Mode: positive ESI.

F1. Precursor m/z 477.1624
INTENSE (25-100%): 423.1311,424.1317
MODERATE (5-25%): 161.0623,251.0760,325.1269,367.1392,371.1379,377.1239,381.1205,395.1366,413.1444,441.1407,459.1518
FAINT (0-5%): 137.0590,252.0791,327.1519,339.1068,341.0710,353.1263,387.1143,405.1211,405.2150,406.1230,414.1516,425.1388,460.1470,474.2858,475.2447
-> Ion C20H20F3N8O3+; neutral C20H19F3N8O3, RDBE 14; structure open. Elutes at 3.9 min.
Peak assignments: 161.0623 = C7H10FO3+ | 367.1392 = C17H18F3N4O2+ | 377.1239 = C18H16F3N4O2+ | 413.1444 = C19H16F3N8+ (loss of CH2O2 + H2O) | 423.1311 = C20H14F3N8+ (loss of 3 H2O) | 441.1407 = C20H16F3N8O+ (loss of 2 H2O) | 459.1518 = C20H18F3N8O2+ (loss of H2O)

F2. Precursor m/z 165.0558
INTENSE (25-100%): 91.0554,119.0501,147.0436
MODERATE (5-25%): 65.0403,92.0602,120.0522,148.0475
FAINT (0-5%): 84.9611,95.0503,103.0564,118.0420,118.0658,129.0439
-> Ion formula C9H9O3+; adduct and structure open. Likely class: Cinnamic acids and derivatives. (p = 1.00). Elutes at 2.9 min.
Peak assignments: 91.0554 = C7H7+ (loss of C2H2O3) | 119.0501 = C8H7O+ (loss of CH2O2) | 147.0436 = C9H7O2+ (loss of H2O)

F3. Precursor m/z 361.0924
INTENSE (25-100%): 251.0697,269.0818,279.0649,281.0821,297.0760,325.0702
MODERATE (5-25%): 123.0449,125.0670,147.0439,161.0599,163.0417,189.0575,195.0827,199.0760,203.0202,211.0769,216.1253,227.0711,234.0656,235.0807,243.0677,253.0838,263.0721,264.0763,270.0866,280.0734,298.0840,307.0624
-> C18H17O8+; most likely C18H16O8 as [M+H]+. No structure assigned. (p = 0.97). Elutes at 0.9 min.
Peak assignments: 123.0449 = C7H7O2+ | 147.0439 = C9H7O2+ | 161.0599 = C10H9O2+ | 195.0827 = C14H11O+ | 199.0760 = C13H11O2+ | 203.0202 = C7H7O7+ | 211.0769 = C14H11O2+ | 227.0711 = C14H11O3+ | 243.0677 = C14H11O4+ | 251.0697 = C16H11O3+ | 263.0721 = C17H11O3+ (loss of CH6O5) | 269.0818 = C16H13O4+ (loss of C2H4O4) | 279.0649 = C17H11O4+ (loss of CH6O4) | 281.0821 = C17H13O4+ (loss of CH4O4) | 297.0760 = C17H13O5+ (loss of CH2O2 + H2O) | 307.0624 = C18H11O5+ (loss of 3 H2O) | 325.0702 = C18H13O6+ (loss of 2 H2O)

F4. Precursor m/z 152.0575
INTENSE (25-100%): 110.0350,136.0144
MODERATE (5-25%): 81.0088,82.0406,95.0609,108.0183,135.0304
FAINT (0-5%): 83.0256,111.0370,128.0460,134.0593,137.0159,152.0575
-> Ion formula C5H6N5O+; adduct and structure open. Likely class: Imidazopyrimidines. (p = 1.00). Elutes at 0.3 min.
Peak assignments: 81.0088 = C3HN2O+ (loss of C2H5N3) | 82.0406 = C3H4N3+ (loss of C2H2N2O) | 110.0350 = C4H4N3O+ (loss of CH2N2) | 135.0304 = C5H3N4O+ (loss of NH3) | 152.0575 = precursor

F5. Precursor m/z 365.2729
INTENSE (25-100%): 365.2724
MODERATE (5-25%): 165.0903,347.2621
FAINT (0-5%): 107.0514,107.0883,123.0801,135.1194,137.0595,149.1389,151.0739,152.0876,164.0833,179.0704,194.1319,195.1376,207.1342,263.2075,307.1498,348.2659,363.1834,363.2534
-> C22H37O4+; most likely C22H36O4 as [M+H]+. No structure assigned. (p = 0.91). Elutes at 6.6 min.
Peak assignments: 123.0801 = C8H11O+ | 137.0595 = C8H9O2+ | 165.0903 = C10H13O2+ | 179.0704 = C10H11O3+ | 347.2621 = C22H35O3+ (loss of H2O) | 365.2724 = precursor

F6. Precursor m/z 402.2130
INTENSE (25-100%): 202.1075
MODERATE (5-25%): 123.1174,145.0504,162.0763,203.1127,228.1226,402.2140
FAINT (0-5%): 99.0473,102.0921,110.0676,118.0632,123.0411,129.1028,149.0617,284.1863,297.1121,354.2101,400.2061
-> C19H32NO8+; most likely C19H31NO8 as [M+H]+. No structure assigned. Likely class: Carboxylic acids and derivatives. (p = 0.96). Elutes at 2.5 min.
Peak assignments: 123.1174 = C9H15+ | 145.0504 = C6H9O4+ | 162.0763 = C6H12NO4+ | 202.1075 = C9H16NO4+ | 228.1226 = C11H18NO4+ | 402.2140 = precursor
Possible structures for C19H31NO8 [M+H]+ (probability): CC1(C)CC(OC(=O)CCC(=O)O)CC(C)(C)N1CCOC(=O)CCC(=O)O (in silico) 22% | something else 78%

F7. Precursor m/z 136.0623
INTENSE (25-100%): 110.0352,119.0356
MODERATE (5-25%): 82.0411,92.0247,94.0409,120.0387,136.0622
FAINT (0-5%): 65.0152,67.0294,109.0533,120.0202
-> Ion formula C5H6N5+; adduct and structure open. Likely class: Imidazopyrimidines. (p = 1.00). Elutes at 0.3 min.
Peak assignments: 82.0411 = C3H4N3+ (loss of C2H2N2) | 92.0247 = C4H2N3+ (loss of CH4N2) | 94.0409 = C4H4N3+ (loss of CH2N2) | 119.0356 = C5H3N4+ (loss of NH3) | 136.0622 = precursor

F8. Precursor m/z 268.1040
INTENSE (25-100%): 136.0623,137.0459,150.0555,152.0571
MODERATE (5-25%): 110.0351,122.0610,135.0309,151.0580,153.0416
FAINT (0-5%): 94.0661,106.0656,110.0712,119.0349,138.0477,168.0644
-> C10H14N5O4+; most likely C10H13N5O4 as [M+H]+. No structure assigned. Likely class: Purine nucleosides. (p = 1.00). Elutes at 0.4 min.
Peak assignments: 94.0661 = C6H8N+ | 110.0351 = C4H4N3O+ | 122.0610 = C7H8NO+ | 135.0309 = C5H3N4O+ | 136.0623 = C5H6N5+ | 137.0459 = C5H5N4O+ | 150.0555 = C8H8NO2+ | 152.0571 = C5H6N5O+ | 153.0416 = C5H5N4O2+
Possible structures for C10H13N5O4 [M+H]+ (probability): 2'-Deoxyguanosine, N=c1nc(O)c2ncn(C3CC(O)C(CO)O3)c2[nH]1 30% | Nc1nc(=O)c2ncn(C3OC(CO)CC3O)c2[nH]1 6% | something else 64%

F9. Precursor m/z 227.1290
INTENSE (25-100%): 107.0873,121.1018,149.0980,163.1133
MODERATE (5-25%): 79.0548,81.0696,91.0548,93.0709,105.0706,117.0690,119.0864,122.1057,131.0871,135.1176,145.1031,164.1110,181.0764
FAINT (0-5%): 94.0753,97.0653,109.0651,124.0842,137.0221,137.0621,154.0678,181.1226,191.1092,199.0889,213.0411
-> C12H19O4+; most likely C12H18O4 as [M+H]+. No structure assigned. (p = 0.93). Elutes at 3.0 min.
Peak assignments: 79.0548 = C6H7+ | 81.0696 = C6H9+ | 91.0548 = C7H7+ | 93.0709 = C7H9+ | 97.0653 = C6H9O+ | 105.0706 = C8H9+ | 107.0873 = C8H11+ | 109.0651 = C7H9O+ | 119.0864 = C9H11+ | 121.1018 = C9H13+ | 131.0871 = C10H11+ (loss of C2H8O4) | 135.1176 = C10H15+ (loss of C2H4O4) | 149.0980 = C10H13O+ (loss of C2H6O3) | 163.1133 = C11H15O+ (loss of CH2O2 + H2O) | 181.1226 = C11H17O2+ (loss of CH2O2)
Possible structures for C12H18O4 [M+H]+ (probability): 12-hydroxyjasmonic acid, O=C(O)CC1CCC(=O)C1CC=CCCO 16% | 5-[4-(5-oxooxolan-2-yl)butyl]oxolan-2-one, O=C1CCC(CCCCC2CCC(=O)O2)O1 10% | 3-(2-oxo-1-oxaspiro[4.5]decan-4-yl)propanoic acid, O=C(O)CCC1CC(=O)OC12CCCCC2 3% | something else 71%

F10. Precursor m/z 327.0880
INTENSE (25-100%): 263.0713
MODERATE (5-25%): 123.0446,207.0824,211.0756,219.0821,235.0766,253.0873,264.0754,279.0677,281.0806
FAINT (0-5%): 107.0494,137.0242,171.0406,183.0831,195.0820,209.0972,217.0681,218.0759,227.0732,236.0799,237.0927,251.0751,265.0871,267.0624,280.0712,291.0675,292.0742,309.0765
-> C18H15O6+; most likely C18H14O6 as [M+H]+. No structure assigned. (p = 0.85). Elutes at 3.0 min.
Peak assignments: 123.0446 = C7H7O2+ | 207.0824 = C15H11O+ | 211.0756 = C14H11O2+ | 219.0821 = C16H11O+ | 235.0766 = C16H11O2+ (loss of C2H4O4) | 237.0927 = C16H13O2+ (loss of C2H2O4) | 253.0873 = C16H13O3+ (loss of C2H2O3) | 263.0713 = C17H11O3+ (loss of CH2O2 + H2O) | 265.0871 = C17H13O3+ (loss of CH2O3) | 279.0677 = C17H11O4+ (loss of CH4O2) | 281.0806 = C17H13O4+ (loss of CH2O2) | 291.0675 = C18H11O4+ (loss of 2 H2O)

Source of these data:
Organism: Ceratotherium simum simum
MS platform: maXis
Preparation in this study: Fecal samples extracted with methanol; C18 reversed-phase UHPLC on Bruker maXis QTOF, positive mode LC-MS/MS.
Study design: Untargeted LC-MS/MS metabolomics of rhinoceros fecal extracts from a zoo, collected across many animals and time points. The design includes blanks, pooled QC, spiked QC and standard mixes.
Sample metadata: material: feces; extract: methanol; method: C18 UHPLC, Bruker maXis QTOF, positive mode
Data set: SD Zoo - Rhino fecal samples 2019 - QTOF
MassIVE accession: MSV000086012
